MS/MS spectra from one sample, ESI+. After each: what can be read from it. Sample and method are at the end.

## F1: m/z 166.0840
77.0387=1000 [C6H5+ (loss of C3H7NO2)]
103.0541=623 [C8H7+ (loss of CH5NO2)]
91.0540=192 [C7H7+ (loss of C2H5NO2)]
79.0541=90 [C6H7+ (loss of C3H5NO2)]
51.0227=72 [C4H3+]
120.0808=54 [C8H10N+ (loss of CH2O2)]
-> The ion is C9H12NO2+. RT 1.5 min.

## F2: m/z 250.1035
107.0489=1000 [C7H7O+]
43.0179=503 [C2H3O+]
77.0386=331
71.0488=150 [C4H7O+]
53.0375=114 [C4H5+]
146.0614=99 [C6H9FNO2+]
147.0699=89
44.0487=81 [C2H6N+]
115.0529=80
95.0506=79 [C3H8FO2+]
57.0344=75 [C3H5O+]
123.0428=66 [C7H7O2+]
81.0321=62
74.0614=60
91.0533=55 [C7H7+]
119.0840=54
126.0549=51 [C6H8NO2+]
136.0243=49
-> Level 4: C11H14F3NO2 | [M+H]+. RT 2.8 min.

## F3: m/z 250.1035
107.0489=1000 [C7H7O+]
43.0180=250 [C2H3O+]
77.0385=172
79.0537=171 [C6H7+]
71.0486=162 [C4H7O+]
42.0334=129 [C2H4N+]
83.0131=107 [C4H3O2+]
53.0378=67 [C4H5+]
95.0472=57
160.0747=56
99.0449=51 [C5H7O2+]
41.0376=51 [C3H5+]
-> Level 4: C11H14F3NO2 | [M+H]+. RT 2.8 min.

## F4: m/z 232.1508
232.1541=1000 [C11H22NO4+ precursor]
85.0284=620 [C4H5O2+]
173.0807=236 [C8H13O4+ (loss of C3H9N)]
60.0809=94 [C3H10N+]
72.0815=38 [C4H10N+]
-> The ion is C11H22NO4+. RT 1.8 min.

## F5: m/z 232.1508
232.1542=1000 [C11H22NO4+ precursor]
85.0285=543 [C4H5O2+]
173.0804=294 [C8H13O4+ (loss of C3H9N)]
60.0808=107 [C3H10N+]
71.0499=34 [C4H7O+]
86.0965=30 [C5H12N+]
-> The ion is C11H22NO4+. RT 1.8 min.

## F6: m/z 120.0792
77.0385=1000 [C6H5+ (loss of C2H5N)]
51.0229=792 [C4H3+ (loss of C4H7N)]
65.0387=259 [C5H5+ (loss of C3H5N)]
91.0535=145 [C7H7+ (loss of CH3N)]
103.0540=47 [C8H7+ (loss of NH3)]
-> The ion is C8H10N+. Likely class: Benzene and substituted derivatives. RT 1.6 min.

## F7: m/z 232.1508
232.1542=1000 [C11H22NO4+ precursor]
85.0287=581 [C4H5O2+]
173.0804=185 [C8H13O4+ (loss of C3H9N)]
60.0809=113 [C3H10N+]
-> The ion is C11H22NO4+. RT 1.9 min.

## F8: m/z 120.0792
103.0537=1000 [C8H7+ (loss of NH3)]
77.0384=578 [C6H5+ (loss of C2H5N)]
120.0812=236 [C8H10N+ precursor]
91.0539=198 [C7H7+ (loss of CH3N)]
93.0696=51 [C7H9+ (loss of HCN)]
-> The ion is C8H10N+. RT 1.6 min.

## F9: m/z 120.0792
77.0384=1000 [C6H5+ (loss of C2H5N)]
51.0230=524 [C4H3+ (loss of C4H7N)]
65.0387=260 [C5H5+ (loss of C3H5N)]
91.0531=154 [C7H7+ (loss of CH3N)]
104.0484=56 [C7H6N+ (loss of CH4)]
-> The ion is C8H10N+. Likely class: Benzene and substituted derivatives. RT 1.6 min.

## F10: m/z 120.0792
77.0385=1000 [C6H5+ (loss of C2H5N)]
51.0228=831 [C4H3+ (loss of C4H7N)]
65.0387=262 [C5H5+ (loss of C3H5N)]
91.0540=211 [C7H7+ (loss of CH3N)]
42.0331=47 [C2H4N+ (loss of C6H6)]
103.0538=45 [C8H7+ (loss of NH3)]
-> The ion is C8H10N+. Likely class: Benzene and substituted derivatives. RT 1.5 min.

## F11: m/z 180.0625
77.0386=1000 [C6H5+]
94.0651=317 [C6H8N+ (loss of CH3NaO3)]
65.0388=163 [C5H5+]
43.0171=127 [C2H3O+]
92.0489=122 [C6H6N+ (loss of CH5NaO3)]
78.9855=116
93.0587=67
120.0475=59
44.9966=43 [CHO2+]
-> The ion is C7H11NNaO3+. This ion alone may not settle the call. RT 2.5 min.

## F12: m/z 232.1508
232.1541=1000 [C11H22NO4+ precursor]
85.0287=456 [C4H5O2+]
173.0808=178 [C8H13O4+ (loss of C3H9N)]
60.0810=75 [C3H10N+]
71.0490=46 [C4H7O+]
144.1007=30 [C7H14NO2+ (loss of C4H8O2)]
-> The ion is C11H22NO4+. RT 1.8 min.

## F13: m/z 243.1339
121.0646=1000 [C8H9O+]
197.1283=439 [C10H17N2O2+ (loss of CH2O2)]
123.0919=366 [C7H11N2+]
225.1233=173 [C11H17N2O3+ (loss of H2O)]
86.0964=149 [C5H12N+]
129.0648=124 [C5H9N2O2+]
-> Likely formula C11H18N2O4 ([M+H]+, ion C11H19N2O4+). Likely class: Carboxylic acids and derivatives. RT 2.3 min.

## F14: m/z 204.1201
204.1230=1000 [C9H18NO4+ precursor]
85.0284=771 [C4H5O2+]
145.0493=190 [C6H9O4+ (loss of C3H9N)]
60.0809=141 [C3H10N+]
158.1174=68 [C8H16NO2+ (loss of CH2O2)]
86.0942=32
144.1021=31 [C7H14NO2+ (loss of C2H4O2)]
-> The ion is C9H18NO4+. RT 1.3 min.

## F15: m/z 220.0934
220.0968=1000 [C12H14NO3+ precursor]
107.0489=974 [C7H7O+]
114.0545=933 [C5H8NO2+]
43.0179=76 [C2H3O+]
184.0689=71
111.0802=44 [C7H11O+]
146.9983=40
-> The ion is C12H14NO3+. RT 2.7 min.

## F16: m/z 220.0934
220.0969=1000 [C12H14NO3+ precursor]
107.0489=890 [C7H7O+]
114.0543=487 [C5H8NO2+]
192.1014=46 [C11H14NO2+ (loss of CO)]
-> The ion is C12H14NO3+. RT 2.7 min.

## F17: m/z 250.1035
107.0489=1000 [C7H7O+]
99.0445=576 [C5H7O2+]
95.0484=344 [C6H7O+]
126.0558=317 [C6H8NO2+]
71.0495=275 [C4H7O+]
180.1010=127 [C10H14NO2+ (loss of CHF3)]
43.0539=92 [C3H7+]
149.0591=86
160.0482=82
128.0690=80 [C4H9F3N+]
157.0654=78 [C8H10FO2+ (loss of C3H5F2N)]
116.0713=76 [C5H10NO2+]
77.0386=74
43.0174=68 [C2H3O+]
134.0950=62
86.0606=60 [C4H8NO+]
204.0788=54
67.0540=49 [C5H7+]
-> Ion C11H15F3NO2+; neutral C11H14F3NO2, RDBE 4; structure open. RT 2.8 min.

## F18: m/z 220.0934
220.0967=1000 [C12H14NO3+ precursor]
107.0489=563 [C7H7O+]
114.0546=440 [C5H8NO2+]
192.1015=41 [C11H14NO2+ (loss of CO)]
-> The ion is C12H14NO3+. RT 2.7 min.

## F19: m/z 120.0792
103.0539=1000 [C8H7+ (loss of NH3)]
77.0385=499 [C6H5+ (loss of C2H5N)]
91.0540=200 [C7H7+ (loss of CH3N)]
120.0805=190 [C8H10N+ precursor]
93.0697=87 [C7H9+ (loss of HCN)]
-> The ion is C8H10N+. RT 1.5 min.

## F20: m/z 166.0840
77.0388=1000 [C6H5+ (loss of C3H7NO2)]
103.0544=556 [C8H7+ (loss of CH5NO2)]
91.0540=197 [C7H7+ (loss of C2H5NO2)]
79.0541=94 [C6H7+ (loss of C3H5NO2)]
51.0229=70 [C4H3+]
120.0811=53 [C8H10N+ (loss of CH2O2)]
-> The ion is C9H12NO2+. RT 1.5 min.

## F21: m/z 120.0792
77.0386=1000 [C6H5+ (loss of C2H5N)]
51.0230=680 [C4H3+ (loss of C4H7N)]
65.0386=207 [C5H5+ (loss of C3H5N)]
91.0537=201 [C7H7+ (loss of CH3N)]
-> The ion is C8H10N+. Likely class: Benzene and substituted derivatives. RT 1.5 min.

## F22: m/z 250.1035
107.0488=1000 [C7H7O+]
77.0386=428
43.0176=413 [C2H3O+]
83.0119=186 [C4H3O2+]
161.0822=180
71.0484=159 [C4H7O+]
42.0335=154 [C2H4N+]
53.0386=135 [C4H5+]
160.0752=135
79.0543=121
146.0612=109 [C6H9FNO2+]
119.0499=102
95.0496=101
91.0541=95 [C7H7+]
144.0798=82 [C10H10N+]
115.0516=72
81.0325=68 [C5H5O+]
57.0342=65 [C3H5O+]
-> Ion C11H15F3NO2+; neutral C11H14F3NO2, RDBE 4; structure open. RT 2.7 min.

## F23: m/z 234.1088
107.0490=1000 [C7H7O+]
77.0387=250
79.0536=119 [C6H7+]
44.0490=59 [C2H6N+]
-> C11H15F3NO+ fits the precursor and fragments; [M+H]+ of C11H14F3NO. Structure not assigned. RT 3.3 min.

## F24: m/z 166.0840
77.0385=1000 [C6H5+ (loss of C3H7NO2)]
103.0539=521 [C8H7+ (loss of CH5NO2)]
91.0539=150 [C7H7+ (loss of C2H5NO2)]
79.0537=88 [C6H7+ (loss of C3H5NO2)]
120.0806=65 [C8H10N+ (loss of CH2O2)]
-> The ion is C9H12NO2+. RT 1.6 min.

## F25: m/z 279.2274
81.0701=1000 [C6H9+]
67.0542=920 [C5H7+]
95.0853=782 [C7H11+]
109.1011=311 [C8H13+]
107.0854=168 [C8H11+]
55.0546=136 [C4H7+]
137.1339=122
121.0999=117 [C9H13+]
93.0697=100 [C7H9+]
69.0697=78 [C5H9+]
123.1158=69 [C9H15+]
79.0538=63 [C6H7+]
83.0835=62
159.1161=62
149.1314=61 [C11H17+]
133.1008=57
109.0647=56
85.0640=54 [C5H9O+]
-> Formula only (level 4): C16H32O2, [M+Na]+. RT 7.2 min.

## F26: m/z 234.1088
107.0489=1000 [C7H7O+]
77.0385=243
79.0539=139 [C6H7+]
44.0489=119 [C2H6N+]
91.0553=52 [C4H8FO+]
-> Formula only (level 4): C11H14F3NO, [M+H]+. RT 3.3 min.

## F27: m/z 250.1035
107.0490=1000
99.0442=411 [C5H7O2+]
95.0491=308
126.0549=176 [C6H8NO2+]
71.0493=161 [C4H7O+]
43.0175=117 [C2H3O+]
176.1070=65
83.0139=50
204.1024=43
175.0734=40 [C9H10F3+ (loss of C2H5NO2)]
-> Best formula C11H14F3NO2 as [M+H]+; not identified further. RT 2.8 min.

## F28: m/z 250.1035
107.0492=1000
95.0495=445
99.0442=441 [C5H7O2+]
71.0496=186 [C4H7O+]
43.0179=148 [C2H3O+]
176.1072=141
126.0554=140 [C6H8NO2+]
147.0806=82
86.0597=65 [C4H8NO+]
145.0628=63
204.1029=60
179.0963=58
175.0750=43
74.0603=43 [C3H8NO+]
-> Formula only (level 4): C11H14F3NO2, [M+H]+. RT 2.7 min.

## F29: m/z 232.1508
232.1545=1000 [C11H22NO4+ precursor]
85.0288=527 [C4H5O2+]
173.0806=243 [C8H13O4+ (loss of C3H9N)]
60.0810=85 [C3H10N+]
-> The ion is C11H22NO4+. RT 1.9 min.

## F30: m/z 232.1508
232.1542=1000 [C11H22NO4+ precursor]
85.0287=559 [C4H5O2+]
173.0808=193 [C8H13O4+ (loss of C3H9N)]
60.0809=94 [C3H10N+]
72.0805=45 [C4H10N+]
71.0501=43 [C4H7O+]
191.0273=26
-> The ion is C11H22NO4+. RT 1.9 min.

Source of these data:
Sample origin: Penicillium atrosanguineum
Acquired on: 6545 Q-TOF LC/MS
Study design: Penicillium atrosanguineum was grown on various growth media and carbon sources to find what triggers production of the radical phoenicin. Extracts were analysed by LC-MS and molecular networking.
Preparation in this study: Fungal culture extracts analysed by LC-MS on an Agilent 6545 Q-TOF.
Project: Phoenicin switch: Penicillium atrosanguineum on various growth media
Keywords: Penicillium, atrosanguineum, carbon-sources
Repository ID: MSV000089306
